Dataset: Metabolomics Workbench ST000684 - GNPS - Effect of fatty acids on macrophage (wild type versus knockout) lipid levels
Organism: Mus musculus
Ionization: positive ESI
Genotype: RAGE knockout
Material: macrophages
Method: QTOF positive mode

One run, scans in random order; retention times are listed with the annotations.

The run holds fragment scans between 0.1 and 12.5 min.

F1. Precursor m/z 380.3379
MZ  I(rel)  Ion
89.061  7
102.128  61
133.085  8
152.062  5
195.121  12  C8H19O5+
251.047  68
320.197  7
362.297  5
363.170  7
363.311  100  C20H43O5+ loss of NH3
380.340  32  C20H46NO5+ precursor
-> The ion is C20H46NO5+. Class: Organooxygen compounds. It comes off at 1.9 min.

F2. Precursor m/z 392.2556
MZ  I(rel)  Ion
57.072  3
149.023  3  C8H5O3+
207.111  7  C11H15N2O2+
224.138  6  C11H18N3O2+
308.197  45  C16H26N3O3+ loss of C5H8O
374.244  36  C21H32N3O3+ loss of H2O
392.255  100  C21H34N3O4+ precursor
-> Ion C21H34N3O4+, likely [M+H]+ of C21H33N3O4; structure open. Class: Benzene and substituted derivatives. It comes off at 0.8 min.
Possible structures for C21H33N3O4 [M+H]+ (probability): CC(C)(C)C(=O)Nc1cc(NC(=O)C(C)(C)C)c(O)c(NC(=O)C(C)(C)C)c1 (in silico): 4% | CC(C)CC(=O)Nc1cc(NC(=O)CC(C)C)c(O)c(NC(=O)CC(C)C)c1 (in silico): 4% | CCCCC(=O)Nc1cc(NC(=O)CCCC)c(O)c(NC(=O)CCCC)c1 (in silico): 3% | none of these: 89%

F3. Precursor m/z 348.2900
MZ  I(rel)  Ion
91.055  5  C7H7+
119.085  51  C9H11+
313.271  3
331.207  10
331.272  4
348.290  100  C22H38NO2+ precursor
-> The ion is C22H38NO2+. It comes off at 2.0 min.

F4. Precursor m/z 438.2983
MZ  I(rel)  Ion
266.285  35  C18H36N+
284.295  19  C18H38NO+
364.262  4  C18H39NO4P+ loss of C3H6O2
395.255  2
420.287  17  C21H43NO5P+ loss of H2O
438.299  100  C21H45NO6P+ precursor
-> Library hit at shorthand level: LPE O-16:1 | C21H44NO6P | [M+H]+. Compound class: ether lysophosphatidylethanolamine. It comes off at 1.9 min.

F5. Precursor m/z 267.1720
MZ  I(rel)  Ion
80.974  7  H2O3P+
98.984  100  H4O4P+
155.046  24  C4H12O4P+
164.953  4
211.108  30  C8H20O4P+ loss of C4H8
267.173  64  C12H28O4P+ precursor
-> Best structure, with high confidence: Tributyl phosphate, CCCCOP(=O)(OCCCC)OCCCC (C12H27O4P, [M+H]+). Class: Organic phosphoric acids and derivatives. It comes off at 1.1 min.
Possible structures for C12H27O4P [M+H]+ (probability): Tributyl phosphate, CCCCOP(=O)(OCCCC)OCCCC: 92% | none of these: 8%

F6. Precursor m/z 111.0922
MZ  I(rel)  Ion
54.034  1  C3H4N+ loss of C3H7N
56.051  2
68.051  1
69.045  1  C3H5N2+ loss of C3H6
70.066  10  C4H8N+ loss of C2H3N
80.050  1  C5H6N+ loss of CH5N
81.043  2
82.065  1  C5H8N+ loss of CH3N
83.060  5  C4H7N2+ loss of C2H4
84.079  1
94.064  3  C6H8N+ loss of NH3
95.060  6  C5H7N2+ loss of CH4
96.067  9
111.090  100
-> The ion is C6H11N2+. It comes off at 0.3 min.

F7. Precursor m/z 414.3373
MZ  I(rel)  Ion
161.131  5  C12H17+
215.179  5  C16H23+
253.195  23  C19H25+
271.205  7  C19H27O+
283.242  16  C21H31+
379.301  17  C27H39O+ loss of H2O + NH3
397.310  100  C27H41O2+ loss of NH3
414.336  76  C27H44NO2+ precursor
-> The ion is C27H44NO2+. It comes off at 1.4 min.

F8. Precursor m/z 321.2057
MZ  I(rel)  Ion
149.023  100  C8H5O3+
167.035  8  C8H7O4+
191.070  7  C11H11O3+
209.081  5  C11H13O4+
321.203  25  C19H29O4+ precursor
-> Ion C19H29O4+, likely [M+H]+ of C19H28O4; structure open. Class: Benzene and substituted derivatives. It comes off at 1.9 min.
Possible structures for C19H28O4 [M+H]+ (probability): CCCCCCC(C)OC(=O)c1ccccc1C(=O)OCCC (in silico): 14% | Phthalic acid, octyl propyl ester, CCCCCCCCOC(=O)c1ccccc1C(=O)OCCC: 9% | 2-undecoxycarbonylbenzoic acid, CCCCCCCCCCCOC(=O)c1ccccc1C(=O)O: 6% | 2-O-(2-ethylhexyl) 1-O-propyl benzene-1,2-dicarboxylate, CCCCC(CC)COC(=O)c1ccccc1C(=O)OCCC: 3% | CCCCCC(CC)OC(=O)c1ccccc1C(=O)OCCC (in silico): 3% | none of these: 65%

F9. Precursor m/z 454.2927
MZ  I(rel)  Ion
282.279  5  C18H36NO+
313.273  64  C19H37O3+
393.240  5  C19H38O6P+ loss of C2H7NO
413.266  3  C19H42O7P+ loss of C2H3N
436.283  23  C21H43NO6P+ loss of H2O
454.293  100  C21H45NO7P+ precursor
-> Lipid: LPE 16:0 (C21H44NO7P, [M+H]+). It comes off at 1.7 min.

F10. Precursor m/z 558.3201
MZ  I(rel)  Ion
417.298  100  C26H41O4+
558.319  78  C28H49NO8P+ precursor
-> The ion is C28H49NO8P+. Class: Glycerophospholipids. It comes off at 1.9 min.

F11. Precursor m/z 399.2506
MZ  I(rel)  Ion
57.073  1
101.096  2  C6H13O+
199.073  16  C6H16O5P+
299.163  29  C12H28O6P+
338.968  2
399.251  100  C18H40O7P+ precursor
-> [M+H]+, C18H39O7P, CCCCOCCOP(=O)(OCCOCCCC)OCCOCCCC, Tri(butoxyethyl)phosphate [level 2] The isomer CCCCOC(C)OP(=O)(OC(C)OCCCC)OC(C)OCCCC fits about as well. It comes off at 1.1 min.

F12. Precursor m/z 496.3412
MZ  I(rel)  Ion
86.097  3  C5H12N+
104.107  13  C5H14NO+
124.999  4  C2H6O4P+
184.073  50  C5H15NO4P+
258.109  2  C8H21NO6P+
313.274  5  C19H37O3+
478.330  31  C24H49NO6P+ loss of H2O
494.761  2
496.339  100  C24H51NO7P+ precursor
-> Fragments are those of a lysophosphatidylcholine. Mass fits LPC 16:0, C24H50NO7P, as [M+H]+. It comes off at 1.6 min.

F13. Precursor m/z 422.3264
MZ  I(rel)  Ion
119.085  9  C9H11+
131.085  11  C10H11+
133.100  10  C10H13+
145.101  10  C11H13+
159.115  10
161.132  9  C12H17+
173.133  10  C13H17+
175.147  7  C13H19+
201.165  8  C15H21+
295.242  13  C22H31+
313.254  49  C22H33O+
387.292  19  C25H39O3+ loss of H2O + NH3
405.300  100  C25H41O4+ loss of NH3
422.330  73  C25H44NO4+ precursor
-> The ion is C25H44NO4+. Class: Glycerolipids. It comes off at 2.3 min.

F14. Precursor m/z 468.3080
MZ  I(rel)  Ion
89.060  2  C4H9O2+
133.085  4  C6H13O3+
177.111  3
283.174  26
296.295  4  C19H38NO+
327.290  51  C20H39O3+
407.253  5  C20H40O6P+ loss of C2H7NO
415.323  3
450.299  19  C22H45NO6P+ loss of H2O
451.366  8
468.309  100  C22H47NO7P+ precursor
-> lysophosphatidylethanolamine; LPE 17:0; C22H46NO7P; [M+H]+. It comes off at 2.0 min.

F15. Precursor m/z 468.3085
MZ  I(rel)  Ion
86.098  1
89.059  2  C4H9O2+
104.107  4  C5H14NO+
124.999  1  C2H6O4P+
133.086  2  C6H13O3+
184.073  31  C5H15NO4P+
283.175  11
450.299  7  C22H45NO6P+ loss of H2O
451.365  3
468.307  100  C22H47NO7P+ precursor
-> [M+H]+ of LPC 14:0, C22H46NO7P (rule-based lipid annotation). The spectrum gives chain length, not branching or attachment site. It comes off at 0.9 min.

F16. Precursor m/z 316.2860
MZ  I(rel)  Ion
245.227  6  C18H29+ loss of H9NO3
249.183  8
253.252  5  C17H33O+ loss of CH5NO2
263.236  12  C18H31O+ loss of 2 H2O + NH3
267.199  9
281.248  100  C18H33O2+ loss of H2O + NH3
299.224  7
299.258  37  C18H35O3+ loss of NH3
316.284  14  C18H38NO3+ precursor
-> Ion C18H38NO3+, likely [M+NH4]+ of C18H34O3; structure open. Class: Fatty Acyls. It comes off at 1.0 min.
Possible structures for C18H34O3 [M+NH4]+ (probability): 10-Oxooctadecanoic acid, CCCCCCCCC(=O)CCCCCCCCC(=O)O: 19% | FA 18:1+1O, CCCCCCCCC1OC1CCCCCCCC(=O)O: 13% | 9-Oxooctadecanoic acid, CCCCCCCCCC(=O)CCCCCCCC(=O)O: 10% | 8-oxo-octadecanoic acid, CCCCCCCCCCC(=O)CCCCCCC(=O)O: 3% | 12-Oxooctadecanoic acid, CCCCCCC(=O)CCCCCCCCCCC(=O)O: 3% | none of these: 52%

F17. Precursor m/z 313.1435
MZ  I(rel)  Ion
91.055  74  C7H7+
149.023  100  C8H5O3+
205.086  28  C12H13O3+
239.070  5  C15H11O3+ loss of C4H10O
313.144  36  C19H21O4+ precursor
-> The ion is C19H21O4+. Class: Benzene and substituted derivatives. It comes off at 1.0 min.

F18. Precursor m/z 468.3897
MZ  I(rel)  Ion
89.059  5
133.085  5
177.111  4
257.240  2
283.176  15  C12H27O7+
301.274  2
341.208  5
342.215  16
451.364  55  C24H51O7+ loss of NH3
468.387  100  C24H54NO7+ precursor
-> Ion C24H54NO7+, likely [M+NH4]+ of C24H50O7; structure open. Class: Organooxygen compounds. It comes off at 1.8 min.
Possible structures for C24H50O7 [M+NH4]+ (probability): Hexaethylene glycol monododecyl ether, CCCCCCCCCCCCOCCOCCOCCOCCOCCOCCO: 33% | CCCCCCCCCCC(C)OCCOCCOCCOCCOCCOCCO (in silico): 4% | CCCCCCCC(CCCC)OCCOCCOCCOCCOCCOCCO: 3% | none of these: 60%

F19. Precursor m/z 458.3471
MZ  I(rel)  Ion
121.064  7  C8H9O+
133.085  6
165.090  9  C10H13O2+
177.117  4
209.114  5
247.208  7  C17H27O+
291.229  6
296.300  3
315.181  38  C16H27O6+
391.321  4
400.356  5
405.322  3  C22H45O6+ loss of C3H3N
441.324  67  C25H45O6+ loss of NH3
458.348  100  C25H48NO6+ precursor
-> Ion C25H48NO6+, likely [M+NH4]+ of C25H44O6; structure open. It comes off at 1.5 min.
Possible structures for C25H44O6 [M+NH4]+ (probability): CCCCCCC(C)(C)c1ccc(OCCOCCOCCOCCOCCO)cc1: 50% | CCCCCCCCCc1ccc(OCCOCCOCCOCCOCCO)cc1: 6% | CCC(C)CCC(CC)c1ccc(OCCOCCOCCOCCOCCO)cc1: 4% | CCCCCC(C)(CC)c1ccc(OCCOCCOCCOCCOCCO)cc1: 4% | none of these: 36%

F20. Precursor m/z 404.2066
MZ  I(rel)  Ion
69.035  5  C4H5O+
93.070  6  C7H9+
105.070  56  C8H9+
121.065  44  C8H9O+
129.054  7  C6H9O3+
147.065  11  C6H11O4+
267.123  27  C14H19O5+
281.103  6  C14H17O6+
369.171  6  C22H25O5+ loss of H2O + NH3
387.181  100  C22H27O6+ loss of NH3
404.207  39  C22H30NO6+ precursor
-> Ion C22H30NO6+, likely [M+NH4]+ of C22H26O6; structure open. It comes off at 0.5 min.
Possible structures for C22H26O6 [M+NH4]+ (probability): Cc1ccc(C2OC3COC(c4ccc(C)cc4)OC3C(C(O)CO)O2)cc1: 47% | Cc1cccc(C2OC3COC(c4cccc(C)c4)OC3C(C(O)CO)O2)c1: 6% | Cc1ccccc1C1OC2COC(c3ccccc3C)OC2C(C(O)CO)O1: 5% | Cc1ccc(C2OCC(C3OC(c4ccc(C)cc4)OC3C(O)CO)O2)cc1: 4% | none of these: 38%

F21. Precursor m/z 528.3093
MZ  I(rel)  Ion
339.291  11  C21H39O3+
387.290  100  C25H39O3+
528.304  100  C27H47NO7P+ precursor
-> lysophosphatidylethanolamine; LPE 22:5; C27H46NO7P; [M+H]+. It comes off at 1.3 min.

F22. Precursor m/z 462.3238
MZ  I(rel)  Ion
149.131  7
301.217  100  C20H29O2+
318.245  9  C20H32NO2+
319.227  18  C20H31O3+
343.198  6
445.298  7  C27H41O5+ loss of NH3
-> The ion is C27H44NO5+. It comes off at 1.8 min.

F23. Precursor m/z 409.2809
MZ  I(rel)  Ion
207.112  4  C11H15N2O2+
308.197  33  C16H26N3O3+
374.244  29  C21H32N3O3+ loss of H2O + NH3
392.255  100  C21H34N3O4+ loss of NH3
409.281  13  C21H37N4O4+ precursor
-> Best ion formula, uncertain: C21H37N4O4+. It comes off at 0.8 min.

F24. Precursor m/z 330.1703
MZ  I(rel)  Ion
91.055  61  C7H7+
149.023  100  C8H5O3+
205.086  34  C12H13O3+
239.072  7
313.145  55  C19H21O4+ loss of NH3
330.170  4  C19H24NO4+ precursor
-> Benzyl butyl phthalate, CCCCOC(=O)c1ccccc1C(=O)OCc1ccccc1 or a close isomer (C19H20O4, [M+NH4]+). Class: Benzene and substituted derivatives. It comes off at 1.0 min.
Possible structures for C19H20O4 [M+NH4]+ (probability): Benzyl butyl phthalate, CCCCOC(=O)c1ccccc1C(=O)OCc1ccccc1: 99% | none of these: 1%

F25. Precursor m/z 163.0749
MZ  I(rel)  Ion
51.027  8
77.039  59  C6H5+ loss of C4H6O2
105.033  100  C7H5O+ loss of C3H6O
163.074  92  C10H11O2+ precursor
-> The ion is C10H11O2+. It comes off at 1.0 min.
Possible structures (probability): Allyl benzoate, C=CCOC(=O)c1ccccc1 as [M+H]+: 32% | Benzoylacetone, CC(=O)CC(=O)c1ccccc1 as [M+H]+: 7% | cyclopropyl benzoate, O=C(OC1CC1)c1ccccc1 as [M+H]+: 4% | 3-hydroxypropyl benzoate, O=C(OCCCO)c1ccccc1 as [M+H-H2O]+: 3% | 2-hydroxypropyl benzoate, CC(O)COC(=O)c1ccccc1 as [M+H-H2O]+: 3% | none of these: 51%

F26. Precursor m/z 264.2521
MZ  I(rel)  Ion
71.087  8  C5H11+
85.106  5
89.059  13
102.966  4
107.071  17  C4H11O3+
185.189  6  C12H25O+ loss of C2H9NO2
218.197  5
247.227  100  C14H31O3+ loss of NH3
-> Ion C14H34NO3+, likely [M+NH4]+ of C14H30O3; structure open. It comes off at 1.3 min.
Possible structures for C14H30O3 [M+NH4]+ (probability): 2-(2-decoxyethoxy)ethanol, CCCCCCCCCCOCCOCCO: 42% | 2-[2-(8-methylnonoxy)ethoxy]ethanol, CC(C)CCCCCCCOCCOCCO: 5% | 2-[2-(3-methylnonoxy)ethoxy]ethanol, CCCCCCC(C)CCOCCOCCO: 4% | 2-[2-(7-methylnonoxy)ethoxy]ethanol, CCC(C)CCCCCCOCCOCCO: 3% | none of these: 46%

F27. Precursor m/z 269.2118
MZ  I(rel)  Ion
109.100  7  C8H13+
121.101  9  C9H13+
135.118  10  C10H15+
147.116  7  C11H15+
165.126  7  C11H17O+
195.099  14
209.154  8  C13H21O2+ loss of C3H8O
233.192  15
237.149  13
237.185  13  C15H25O2+ loss of CH4O
251.200  52  C16H27O2+ loss of H2O
252.133  14
254.101  9
269.212  100  C16H29O3+ precursor
-> The ion is C16H29O3+. It comes off at 0.8 min.
Possible structures for C16H28O3 [M+H]+ (probability): NP45, CC1(C)CCCC2(C)C1CCC(C)(O)C2CC(=O)O: 5% | CC1(C)CCC(O)C2(C)C1CCC1(C)OCC(O)C12: 4% | 3-[(E)-hex-1-enyl]-4-[(2S)-2-hydroxyheptyl]oxetan-2-one, CCCCC=CC1C(=O)OC1CC(O)CCCCC: 4% | none of these: 87%

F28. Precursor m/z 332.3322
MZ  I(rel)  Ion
58.067  3
91.055  11  C7H7+
240.268  27  C16H34N+ loss of C7H8
332.331  100  C23H42N+ precursor
-> Benzyl-dimethyl-tetradecylammonium, CCCCCCCCCCCCCC[N+](C)(C)Cc1ccccc1 or a close isomer (C23H42N, [M]+). Class: Benzene and substituted derivatives. It comes off at 1.3 min.
Possible structures for C23H42N [M]+ (probability): Benzyl-dimethyl-tetradecylammonium, CCCCCCCCCCCCCC[N+](C)(C)Cc1ccccc1: 97% | none of these: 3%
